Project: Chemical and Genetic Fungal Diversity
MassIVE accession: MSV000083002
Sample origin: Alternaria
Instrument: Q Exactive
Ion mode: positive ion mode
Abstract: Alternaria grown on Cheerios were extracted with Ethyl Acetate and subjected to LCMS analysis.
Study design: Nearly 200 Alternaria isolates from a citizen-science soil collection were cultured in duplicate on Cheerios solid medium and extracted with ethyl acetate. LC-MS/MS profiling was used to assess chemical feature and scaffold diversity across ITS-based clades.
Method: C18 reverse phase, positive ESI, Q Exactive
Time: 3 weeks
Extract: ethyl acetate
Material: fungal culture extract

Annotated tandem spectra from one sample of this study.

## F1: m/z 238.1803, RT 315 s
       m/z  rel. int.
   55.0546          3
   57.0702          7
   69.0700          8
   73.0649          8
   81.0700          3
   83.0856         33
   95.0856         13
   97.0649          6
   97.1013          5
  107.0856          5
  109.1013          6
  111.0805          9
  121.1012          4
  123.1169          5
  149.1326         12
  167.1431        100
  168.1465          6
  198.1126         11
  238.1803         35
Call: Ion formula C14H24NO2+; adduct and structure open.
Assigned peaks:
- m/z 238.1803 C14H24NO2+ (precursor)
- m/z 167.1431 C11H19O+ loss of C3H5NO
- m/z 149.1326 C11H17+ loss of C3H7NO2
- m/z 111.0805 C7H11O+
- m/z 109.1013 C8H13+
- m/z 107.0856 C8H11+
- m/z 97.1013 C7H13+
- m/z 97.0649 C6H9O+
- m/z 95.0856 C7H11+
- m/z 83.0856 C6H11+
- m/z 73.0649 C4H9O+
- m/z 69.0700 C5H9+
- m/z 57.0702 C4H9+

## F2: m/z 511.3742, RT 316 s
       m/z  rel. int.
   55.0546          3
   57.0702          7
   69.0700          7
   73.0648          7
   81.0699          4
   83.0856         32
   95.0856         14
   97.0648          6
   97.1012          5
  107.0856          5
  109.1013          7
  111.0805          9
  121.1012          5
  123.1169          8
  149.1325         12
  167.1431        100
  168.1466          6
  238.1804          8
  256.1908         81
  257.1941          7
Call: Ion formula C28H51N2O6+; adduct and structure open.
Assigned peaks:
- m/z 256.1908 C14H26NO3+
- m/z 238.1804 C14H24NO2+
- m/z 167.1431 C11H19O+
- m/z 149.1325 C11H17+
- m/z 111.0805 C7H11O+
- m/z 109.1013 C8H13+
- m/z 107.0856 C8H11+
- m/z 97.1012 C7H13+
- m/z 97.0648 C6H9O+
- m/z 95.0856 C7H11+
- m/z 83.0856 C6H11+
- m/z 73.0648 C4H9O+
- m/z 69.0700 C5H9+
- m/z 57.0702 C4H9+

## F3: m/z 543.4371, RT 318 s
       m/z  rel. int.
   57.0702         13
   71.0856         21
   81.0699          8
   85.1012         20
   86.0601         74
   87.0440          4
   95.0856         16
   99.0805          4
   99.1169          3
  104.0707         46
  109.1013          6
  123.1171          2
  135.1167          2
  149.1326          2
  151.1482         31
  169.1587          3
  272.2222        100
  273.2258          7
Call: Ion formula C30H59N2O6+; adduct and structure open. Class: Carboxylic acids and derivatives.
Assigned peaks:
- m/z 272.2222 C15H30NO3+
- m/z 151.1482 C11H19+
- m/z 109.1013 C8H13+
- m/z 104.0707 C4H10NO2+
- m/z 99.0805 C6H11O+
- m/z 95.0856 C7H11+
- m/z 87.0440 C4H7O2+
- m/z 86.0601 C4H8NO+
- m/z 85.1012 C6H13+
- m/z 81.0699 C6H9+
- m/z 71.0856 C5H11+
- m/z 57.0702 C4H9+

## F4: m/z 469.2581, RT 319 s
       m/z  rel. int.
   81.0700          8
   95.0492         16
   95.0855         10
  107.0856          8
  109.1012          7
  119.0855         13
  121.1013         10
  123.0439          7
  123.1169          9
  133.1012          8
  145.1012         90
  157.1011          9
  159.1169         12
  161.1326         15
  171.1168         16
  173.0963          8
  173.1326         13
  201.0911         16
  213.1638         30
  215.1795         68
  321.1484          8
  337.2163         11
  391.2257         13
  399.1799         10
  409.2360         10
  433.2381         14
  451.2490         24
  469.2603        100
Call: Tentative composition C28H37O6+.
Assigned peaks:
- m/z 469.2603 C28H37O6+ (precursor)
- m/z 451.2490 C28H35O5+ loss of H2O
- m/z 433.2381 C28H33O4+ loss of 2 H2O
- m/z 409.2360 C26H33O4+ loss of C2H4O2
- m/z 399.1799 C23H27O6+ loss of C5H10
- m/z 391.2257 C26H31O3+ loss of C2H6O3
- m/z 337.2163 C23H29O2+
- m/z 321.1484 C21H21O3+
- m/z 215.1795 C16H23+
- m/z 213.1638 C16H21+
- m/z 201.0911 C13H13O2+
- m/z 173.1326 C13H17+
- m/z 173.0963 C12H13O+
- m/z 171.1168 C13H15+
- m/z 161.1326 C12H17+
- m/z 159.1169 C12H15+
- m/z 157.1011 C12H13+
- m/z 145.1012 C11H13+
- m/z 123.0439 C7H7O2+
- m/z 119.0855 C9H11+
- m/z 109.1012 C8H13+
- m/z 107.0856 C8H11+
- m/z 95.0855 C7H11+
- m/z 95.0492 C6H7O+
- m/z 81.0700 C6H9+

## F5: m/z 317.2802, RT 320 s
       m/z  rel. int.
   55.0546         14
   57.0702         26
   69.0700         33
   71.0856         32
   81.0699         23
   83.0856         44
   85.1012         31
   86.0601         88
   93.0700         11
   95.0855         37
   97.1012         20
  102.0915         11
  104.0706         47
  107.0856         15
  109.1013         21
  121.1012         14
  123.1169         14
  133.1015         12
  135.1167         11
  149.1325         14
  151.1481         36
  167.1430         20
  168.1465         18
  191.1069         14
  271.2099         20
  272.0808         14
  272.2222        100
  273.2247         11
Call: C17H37N2O3+; most likely C17H33NO3 as [M+NH4]+. No structure assigned.
Assigned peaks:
- m/z 272.2222 C15H30NO3+ loss of C2H7N
- m/z 167.1430 C11H19O+
- m/z 151.1481 C11H19+
- m/z 149.1325 C11H17+
- m/z 109.1013 C8H13+
- m/z 107.0856 C8H11+
- m/z 104.0706 C4H10NO2+
- m/z 102.0915 C5H12NO+
- m/z 97.1012 C7H13+
- m/z 95.0855 C7H11+
- m/z 93.0700 C7H9+
- m/z 86.0601 C4H8NO+
- m/z 85.1012 C6H13+
- m/z 83.0856 C6H11+
- m/z 81.0699 C6H9+
- m/z 71.0856 C5H11+
- m/z 69.0700 C5H9+
- m/z 57.0702 C4H9+
- m/z 55.0546 C4H7+

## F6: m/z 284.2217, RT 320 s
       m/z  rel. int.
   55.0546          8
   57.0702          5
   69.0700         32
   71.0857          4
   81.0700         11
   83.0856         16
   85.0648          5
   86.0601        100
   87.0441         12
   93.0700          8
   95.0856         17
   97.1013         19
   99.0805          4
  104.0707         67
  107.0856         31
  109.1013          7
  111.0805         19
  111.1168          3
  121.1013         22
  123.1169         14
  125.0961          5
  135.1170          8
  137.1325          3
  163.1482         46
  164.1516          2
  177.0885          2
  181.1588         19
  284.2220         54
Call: Ion formula C16H30NO3+; adduct and structure open. Class: Carboxylic acids and derivatives.
Assigned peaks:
- m/z 284.2220 C16H30NO3+ (precursor)
- m/z 181.1588 C12H21O+
- m/z 163.1482 C12H19+
- m/z 125.0961 C8H13O+
- m/z 111.0805 C7H11O+
- m/z 109.1013 C8H13+
- m/z 107.0856 C8H11+
- m/z 104.0707 C4H10NO2+
- m/z 99.0805 C6H11O+
- m/z 97.1013 C7H13+
- m/z 95.0856 C7H11+
- m/z 93.0700 C7H9+
- m/z 87.0441 C4H7O2+
- m/z 86.0601 C4H8NO+
- m/z 85.0648 C5H9O+
- m/z 83.0856 C6H11+
- m/z 81.0700 C6H9+
- m/z 71.0857 C5H11+
- m/z 69.0700 C5H9+
- m/z 57.0702 C4H9+
- m/z 55.0546 C4H7+

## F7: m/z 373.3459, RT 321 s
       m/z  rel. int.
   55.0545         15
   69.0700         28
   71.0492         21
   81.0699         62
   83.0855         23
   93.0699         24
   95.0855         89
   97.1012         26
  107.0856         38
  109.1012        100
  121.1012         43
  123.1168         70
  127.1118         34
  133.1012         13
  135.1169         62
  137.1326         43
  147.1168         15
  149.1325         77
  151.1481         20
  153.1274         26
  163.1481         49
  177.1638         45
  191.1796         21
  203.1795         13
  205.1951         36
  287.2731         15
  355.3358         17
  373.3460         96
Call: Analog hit: 24(S)-hydroxycholesterol | CC(C)C(O)CCC(C)C1CCC2C3CC=C4CC(O)CCC4(C)C3CCC12C | [M+H-H2O]+ | delta -12.0000 | -C. That gives C26H45O+. The link is tentative.
Assigned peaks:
- m/z 373.3460 C26H45O+ (precursor)
- m/z 355.3358 C26H43+ loss of H2O
- m/z 287.2731 C21H35+ loss of C5H10O
- m/z 205.1951 C15H25+
- m/z 203.1795 C15H23+
- m/z 191.1796 C14H23+
- m/z 177.1638 C13H21+
- m/z 163.1481 C12H19+
- m/z 151.1481 C11H19+
- m/z 149.1325 C11H17+
- m/z 137.1326 C10H17+
- m/z 127.1118 C8H15O+
- m/z 109.1012 C8H13+
- m/z 107.0856 C8H11+
- m/z 97.1012 C7H13+
- m/z 95.0855 C7H11+
- m/z 93.0699 C7H9+
- m/z 83.0855 C6H11+
- m/z 81.0699 C6H9+
- m/z 71.0492 C4H7O+
- m/z 69.0700 C5H9+
- m/z 55.0545 C4H7+

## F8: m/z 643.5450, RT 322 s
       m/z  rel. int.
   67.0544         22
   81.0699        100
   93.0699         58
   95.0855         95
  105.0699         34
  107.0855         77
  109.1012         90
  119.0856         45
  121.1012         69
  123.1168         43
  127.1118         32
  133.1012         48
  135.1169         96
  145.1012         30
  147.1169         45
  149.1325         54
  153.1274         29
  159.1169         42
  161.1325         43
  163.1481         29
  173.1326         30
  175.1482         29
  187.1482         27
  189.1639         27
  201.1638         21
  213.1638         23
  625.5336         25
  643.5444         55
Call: The ion is best explained as C45H71O2+.
Assigned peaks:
- m/z 643.5444 C45H71O2+ (precursor)
- m/z 625.5336 C45H69O+ loss of H2O
- m/z 213.1638 C16H21+
- m/z 201.1638 C15H21+
- m/z 189.1639 C14H21+
- m/z 187.1482 C14H19+
- m/z 175.1482 C13H19+
- m/z 173.1326 C13H17+
- m/z 163.1481 C12H19+
- m/z 161.1325 C12H17+
- m/z 159.1169 C12H15+
- m/z 153.1274 C10H17O+
- m/z 149.1325 C11H17+
- m/z 145.1012 C11H13+
- m/z 127.1118 C8H15O+
- m/z 119.0856 C9H11+
- m/z 109.1012 C8H13+
- m/z 107.0855 C8H11+
- m/z 105.0699 C8H9+
- m/z 95.0855 C7H11+
- m/z 93.0699 C7H9+
- m/z 81.0699 C6H9+
- m/z 67.0544 C5H7+
